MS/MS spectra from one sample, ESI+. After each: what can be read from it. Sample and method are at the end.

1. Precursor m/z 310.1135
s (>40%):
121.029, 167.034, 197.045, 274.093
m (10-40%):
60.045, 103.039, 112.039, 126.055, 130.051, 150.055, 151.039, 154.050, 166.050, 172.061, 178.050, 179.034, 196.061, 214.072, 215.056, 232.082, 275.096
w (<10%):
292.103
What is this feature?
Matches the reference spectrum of N-acetylneuraminate. Formula C11H19NO9, ion [M+H]+, structure CC(O)=NC1C(O)CC(O)(C(=O)O)OC1C(O)C(O)CO. Ambiguous: Aceneuramic acid (CC(=O)NC(C(O)CC(=O)C(=O)O)C(O)C(O)C(O)CO) fits too. RT 522 s.

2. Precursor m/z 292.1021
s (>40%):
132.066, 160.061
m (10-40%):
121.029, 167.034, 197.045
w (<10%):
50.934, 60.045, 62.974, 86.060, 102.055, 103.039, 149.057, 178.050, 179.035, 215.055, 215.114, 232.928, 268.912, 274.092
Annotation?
Peaks explained: 274.092 C11H16NO7+, 197.045 C9H9O5+, 167.034 C8H7O4+, 160.061 C6H10NO4+, 132.066 C5H10NO3+, 121.029 C7H5O2+. The ion is C11H18NO8+. Likely class: Carboxylic acids and derivatives. RT 523 s.

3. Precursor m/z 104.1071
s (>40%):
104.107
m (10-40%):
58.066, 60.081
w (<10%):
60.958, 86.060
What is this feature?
Fragments: 60.081 C3H10N+, 58.066 C3H8N+. The ion is C5H14NO+. RT 515 s.

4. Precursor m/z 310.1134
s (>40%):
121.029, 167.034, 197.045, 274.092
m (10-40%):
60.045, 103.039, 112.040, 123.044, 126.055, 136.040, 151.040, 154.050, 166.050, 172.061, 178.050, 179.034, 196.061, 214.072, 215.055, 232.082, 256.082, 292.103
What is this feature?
Losses: H4O2 (two waters) to 274.092. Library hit: N-acetylneuraminate; C11H19NO9; [M+H]+; CC(O)=NC1C(O)CC(O)(C(=O)O)OC1C(O)C(O)CO. The isomer Aceneuramic acid (CC(=O)NC(C(O)CC(=O)C(=O)O)C(O)C(O)C(O)CO) fits about as well. RT 512 s.

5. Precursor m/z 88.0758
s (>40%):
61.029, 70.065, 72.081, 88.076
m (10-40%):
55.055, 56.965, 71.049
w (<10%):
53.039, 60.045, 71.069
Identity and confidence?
Ion C4H10NO+, likely [M+H]+ of C4H9NO; structure open. RT 526 s.
Possible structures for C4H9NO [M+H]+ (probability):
25% Isobutyramide, CC(C)C(N)=O
5% 3-aminobutan-2-one, CC(=O)C(C)N
70% something else

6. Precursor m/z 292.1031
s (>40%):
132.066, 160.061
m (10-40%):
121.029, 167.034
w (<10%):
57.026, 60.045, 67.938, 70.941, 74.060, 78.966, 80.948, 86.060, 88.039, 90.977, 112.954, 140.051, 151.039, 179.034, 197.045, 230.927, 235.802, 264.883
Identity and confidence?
The ion is C11H18NO8+. Likely class: Carboxylic acids and derivatives. RT 534 s.

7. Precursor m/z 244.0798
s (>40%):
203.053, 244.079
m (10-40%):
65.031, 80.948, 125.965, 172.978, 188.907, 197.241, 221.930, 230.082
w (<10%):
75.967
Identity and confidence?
Unassigned. RT 509 s.

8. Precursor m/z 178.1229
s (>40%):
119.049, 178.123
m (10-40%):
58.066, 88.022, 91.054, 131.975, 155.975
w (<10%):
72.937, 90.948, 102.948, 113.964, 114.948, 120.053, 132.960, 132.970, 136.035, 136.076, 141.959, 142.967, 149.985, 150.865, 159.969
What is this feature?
The ion is C11H16NO+. RT 540 s.
Possible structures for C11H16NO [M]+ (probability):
29% (2-formylphenyl)methyl-trimethylazanium, C[N+](C)(C)Cc1ccccc1C=O
23% (3-formylphenyl)methyl-trimethylazanium, C[N+](C)(C)Cc1cccc(C=O)c1
12% trimethyl(phenacyl)azanium, C[N+](C)(C)CC(=O)c1ccccc1
4% (4-formylphenyl)methyl-trimethylazanium, C[N+](C)(C)Cc1ccc(C=O)cc1
32% something else

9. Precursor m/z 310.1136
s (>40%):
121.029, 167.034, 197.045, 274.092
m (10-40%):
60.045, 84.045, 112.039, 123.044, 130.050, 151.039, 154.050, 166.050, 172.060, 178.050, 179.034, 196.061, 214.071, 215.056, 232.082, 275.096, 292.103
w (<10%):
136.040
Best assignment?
C11H19NO9, seen as [M+H]+. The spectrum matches N-acetylneuraminate, CC(O)=NC1C(O)CC(O)(C(=O)O)OC1C(O)C(O)CO (MSI level 2). Alternative with the same formula: Aceneuramic acid (CC(=O)NC(C(O)CC(=O)C(=O)O)C(O)C(O)C(O)CO). (Organic oxygen compounds > Organooxygen compounds). RT 532 s.

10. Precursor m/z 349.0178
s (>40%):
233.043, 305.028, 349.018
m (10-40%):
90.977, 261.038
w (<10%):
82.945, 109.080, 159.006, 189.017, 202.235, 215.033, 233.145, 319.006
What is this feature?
Unknown. RT 506 s.

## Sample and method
Organism: Mus musculus
Mass spectrometer: Q Exactive
Study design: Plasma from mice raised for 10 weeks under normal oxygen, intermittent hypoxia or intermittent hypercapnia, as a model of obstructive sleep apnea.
This injection: material: blood plasma; time: 10 weeks
Study: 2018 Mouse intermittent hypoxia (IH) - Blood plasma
Keywords: intermittent hypoxia, Blood plasma
